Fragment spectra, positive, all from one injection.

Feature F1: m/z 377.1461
(57.034, 7.0) C3H5O+, (69.034, 12.3) C4H5O+, (71.013, 3.1) C3H3O2+, (71.050, 4.1) C4H7O+, (81.034, 3.8) C5H5O+, (99.044, 8.6) C5H7O2+, (172.087, 4.7) C10H10N3+, (243.088, 92.4) C12H11N4O2+, (359.134, 4.4) C17H19N4O5+, (377.146, 100.0) C17H21N4O6+ (precursor)
Putatively Riboflavin (C17H20N4O6, [M+H]+): Cc1cc2nc3c(O)nc(=O)nc-3n(CC(O)C(O)C(O)CO)c2cc1C. RT = 4.4 min

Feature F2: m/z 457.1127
(81.034, 29.5) C5H5O+, (98.985, 17.7) H4O4P+, (99.044, 28.3) C5H7O2+, (117.055, 21.3) C5H9O3+, (243.088, 87.5) C12H11N4O2+, (341.125, 19.8) C15H22N2O5P+, (359.135, 91.9) C17H19N4O5+, (396.097, 12.8) C16H19N3O7P+, (439.102, 100.0) C17H20N4O8P+, (457.116, 32.8) C17H22N4O9P+ (precursor)
Level 2: flavin mononucleotide | C17H21N4O9P | [M+H]+ | Cc1cc2nc3c(=O)[nH]c(=O)nc-3n(CC(O)C(O)C(O)COP(=O)(O)O)c2cc1C. RT = 4.6 min

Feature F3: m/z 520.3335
(87.044, 7.4) C4H7O2+, (89.060, 100.0) C4H9O2+, (131.070, 2.8) C6H11O3+, (133.086, 61.7) C6H13O3+, (171.160, 1.5), (177.112, 11.2) C8H17O4+, (221.139, 3.4) C10H21O5+, (269.912, 1.5), (283.176, 1.8), (503.309, 2.2)
Neutral formula C22H46O12 ([M+NH4]+); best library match undecaethylene glycol, SMILES OCCOCCOCCOCCOCCOCCOCCOCCOCCOCCOCCO. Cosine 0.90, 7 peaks. RT = 4.9 min

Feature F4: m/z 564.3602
(87.044, 11.3) C4H7O2+, (89.060, 100.0) C4H9O2+, (117.091, 1.3) C6H13O2+, (131.071, 2.5) C6H11O3+, (133.086, 60.3) C6H13O3+, (136.062, 1.3), (175.097, 2.5) C8H15O4+, (177.112, 11.0) C8H17O4+, (221.140, 1.4) C10H21O5+, (547.338, 2.5)
Putatively dodecaethylene glycol (C24H50O13, [M+NH4]+): OCCOCCOCCOCCOCCOCCOCCOCCOCCOCCOCCOCCO. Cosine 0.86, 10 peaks. RT = 5.1 min

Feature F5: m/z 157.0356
(56.965, 10.8), (63.998, 2.1), (74.938, 2.5), (79.022, 100.0) C2H7OS+, (97.991, 4.4), (115.964, 12.4), (133.975, 1.1)
Ion formula C4H13O2S2+; adduct and structure open. RT = 5.3 min

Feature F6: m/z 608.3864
(73.065, 2.1), (87.044, 11.8) C4H7O2+, (89.060, 100.0) C4H9O2+, (133.086, 59.3) C6H13O3+, (136.062, 6.2), (137.066, 2.3), (175.097, 2.4), (177.112, 12.6) C8H17O4+, (405.992, 2.2), (406.979, 2.3)
[M+NH4]+ of C26H54O14: HO-PEG13-OH, OCCOCCOCCOCCOCCOCCOCCOCCOCCOCCOCCOCCOCCO. RT = 5.3 min.
Structure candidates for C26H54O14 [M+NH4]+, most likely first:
HO-PEG13-OH, OCCOCCOCCOCCOCCOCCOCCOCCOCCOCCOCCOCCOCCO 97%
none of these 3%

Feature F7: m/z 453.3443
(100.112, 44.4) C6H14N+, (128.071, 4.1) C6H10NO2+, (182.154, 12.0) C11H20NO+, (209.165, 41.1) C12H21N2O+, (210.149, 38.4) C12H20NO2+, (226.192, 14.7) C12H24N3O+, (326.281, 6.6) C18H36N3O2+, (336.229, 10.3) C18H30N3O3+, (435.334, 31.7) C24H43N4O3+, (453.344, 100.0) C24H45N4O4+ (precursor)
Ion formula C24H45N4O4+; adduct and structure open. RT = 5.5 min

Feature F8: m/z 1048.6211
(86.097, 9.9) C5H12N+, (110.071, 6.3) C5H8N3+, (126.022, 100.0) C2H8NO3S+, (159.117, 7.7) C12H15+, (161.133, 9.2) C12H17+, (208.063, 6.2), (319.243, 12.8) C24H31+, (337.254, 19.6) C24H33O+, (462.268, 27.3) C26H40NO4S+, (480.278, 42.9)
Ion formula C52H94N3O14S2+; adduct and structure open. This ion alone may not settle the call. RT = 8.0 min

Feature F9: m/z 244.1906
(81.070, 7.8) C6H9+, (83.086, 7.4) C6H11+, (95.086, 5.8) C7H11+, (107.086, 5.5) C8H11+, (121.101, 5.0) C9H13+, (163.148, 13.1) C12H19+, (180.175, 26.7) C12H22N+, (181.159, 5.2) C12H21O+, (208.170, 13.9) C13H22NO+, (226.180, 100.0) C13H24NO2+
C13H26NO3+; most likely C13H25NO3 as [M+H]+. No structure assigned. RT = 8.1 min.
Structure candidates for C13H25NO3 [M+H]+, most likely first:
13-amino-13-oxotridecanoic acid, NC(=O)CCCCCCCCCCCC(=O)O (in silico) 21%
none of these 79%

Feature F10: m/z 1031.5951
(70.066, 14.1) C4H8N+, (86.097, 11.3) C5H12N+, (126.022, 100.0) C2H8NO3S+, (159.117, 7.9) C12H15+, (161.133, 7.1) C12H17+, (319.242, 8.1), (337.254, 13.1), (355.264, 7.3) C24H35O2+, (462.267, 13.7) C26H40NO4S+, (480.279, 23.2) C26H42NO5S+
Ion formula C52H91N2O14S2+; adduct and structure open. RT = 8.3 min.
Structure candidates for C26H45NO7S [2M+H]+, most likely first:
taurohyocholic acid, CC(CCC(=O)NCCS(=O)(=O)O)C1CCC2C3C(O)C(O)C4CC(O)CCC4(C)C3CCC12C 30%
none of these 70%

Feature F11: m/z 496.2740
(126.022, 100.0) C2H8NO3S+, (209.133, 7.3) C16H17+, (227.144, 7.7) C16H19O+, (235.149, 6.5) C18H19+, (253.159, 9.6) C18H21O+, (317.227, 16.7) C24H29+, (335.237, 41.2) C24H31O+, (353.250, 12.5), (460.251, 9.2) C26H38NO4S+, (478.263, 10.2) C26H40NO5S+
Ion formula C26H42NO6S+; adduct and structure open. RT = 8.4 min

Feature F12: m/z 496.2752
(126.022, 100.0) C2H8NO3S+, (145.101, 4.0), (157.101, 4.0) C12H13+, (159.117, 4.2) C12H15+, (317.227, 5.7) C24H29+, (335.237, 14.9) C24H31O+, (353.248, 10.3) C24H33O2+, (371.260, 5.0) C24H35O3+, (460.252, 4.2) C26H38NO4S+, (478.261, 4.7)
Ion formula C26H42NO6S+; adduct and structure open. Class: Steroids and steroid derivatives. RT = 8.8 min

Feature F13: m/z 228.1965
(67.055, 29.2) C5H7+, (81.070, 43.3) C6H9+, (83.086, 40.4) C6H11+, (95.086, 100.0) C7H11+, (97.101, 30.7) C7H13+, (109.101, 70.5) C8H13+, (163.941, 39.7), (163.965, 26.7), (175.148, 76.7) C13H19+, (193.159, 35.7) C13H21O+
Ion formula C13H26NO2+; adduct and structure open. RT = 8.8 min

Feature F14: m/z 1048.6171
(126.022, 34.1) C2H8NO3S+, (208.065, 16.9) C7H14NO4S+, (209.133, 19.1) C16H17+, (213.165, 11.5) C16H21+, (227.144, 15.2) C16H19O+, (319.243, 33.2), (337.253, 47.5), (462.268, 100.0), (480.278, 32.4) C26H42NO5S+, (498.291, 21.0)
Ion formula C52H94N3O14S2+; adduct and structure open. This ion alone may not settle the call. RT = 9.3 min

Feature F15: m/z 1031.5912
(86.097, 15.8) C5H12N+, (126.022, 47.5) C2H8NO3S+, (159.117, 16.3) C12H15+, (208.064, 20.7) C7H14NO4S+, (209.133, 19.0), (227.143, 26.0) C16H19O+, (319.243, 39.4) C24H31+, (337.253, 66.2), (462.268, 100.0) C26H40NO4S+, (480.280, 24.1)
Ion formula C52H91N2O14S2+; adduct and structure open. RT = 9.3 min.
Structure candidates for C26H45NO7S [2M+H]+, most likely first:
Taurocholic acid, CC(CCC(=O)NCCS(=O)(=O)O)C1CCC2C3C(O)CC4CC(O)CCC4(C)C3CC(O)C12C 30%
none of these 70%

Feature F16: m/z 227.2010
(69.070, 67.9) C5H9+, (90.977, 68.1), (95.086, 96.2) C7H11+, (109.101, 100.0) C8H13+, (121.101, 66.5) C9H13+, (123.117, 46.8) C9H15+, (135.117, 50.9), (149.133, 55.6) C11H17+, (151.148, 89.9) C11H19+, (191.180, 88.6) C14H23+
C14H27O2+; most likely C14H26O2 as [M+H]+. No structure assigned. RT = 10.3 min

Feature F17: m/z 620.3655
(97.101, 33.9) C7H13+, (107.086, 9.3) C8H11+, (125.096, 45.2) C8H13O+, (153.091, 14.9) C9H13O2+, (171.102, 23.3) C9H15O3+, (189.112, 29.3) C9H17O4+, (227.128, 100.0) C12H19O4+, (245.140, 8.9) C12H21O5+, (397.223, 33.3) C21H33O7+, (415.234, 44.9) C21H35O8+
Tentative composition C30H54NO12+. RT = 10.5 min

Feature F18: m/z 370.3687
(58.066, 3.1), (100.112, 28.1) C6H14N+, (124.087, 1.5), (142.159, 100.0) C9H20N+, (202.164, 1.1), (202.181, 7.9) C11H24NO2+, (370.369, 92.7) C23H48NO2+ (precursor)
C23H48NO2+; most likely C23H47NO2 as [M+H]+. No structure assigned. RT = 10.7 min.
Structure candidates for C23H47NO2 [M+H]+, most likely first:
CCCCCCCCCCCCOC(=O)CCN(CCCC)CCCC (in silico) 15%
none of these 85%

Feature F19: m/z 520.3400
(60.081, 5.6) C3H10N+, (86.097, 21.1) C5H12N+, (89.060, 1.8), (95.086, 1.2), (104.107, 94.8) C5H14NO+, (125.000, 7.4) C2H6O4P+, (148.004, 5.6), (184.074, 100.0) C5H15NO4P+, (502.328, 2.5), (520.340, 7.6) C26H51NO7P+ (precursor)
Level 3: LPC 18:2 | C26H50NO7P | [M+H]+. RT = 10.8 min

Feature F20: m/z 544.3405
(60.081, 6.4) C3H10N+, (62.061, 1.1), (79.013, 1.1), (86.097, 22.2) C5H12N+, (104.107, 88.1) C5H14NO+, (125.000, 7.8) C2H6O4P+, (184.074, 100.0) C5H15NO4P+, (260.047, 1.3), (526.330, 1.7), (544.339, 7.0) C28H51NO7P+ (precursor)
lysophosphatidylcholine; LPC 20:4; C28H50NO7P; [M+H]+. Double-bond position and branching are not determined. RT = 10.8 min

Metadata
Sample origin: Mus musculus
Instrument: Q Exactive
Preparation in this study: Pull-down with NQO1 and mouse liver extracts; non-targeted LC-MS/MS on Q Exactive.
Run details: material: liver extract
Title: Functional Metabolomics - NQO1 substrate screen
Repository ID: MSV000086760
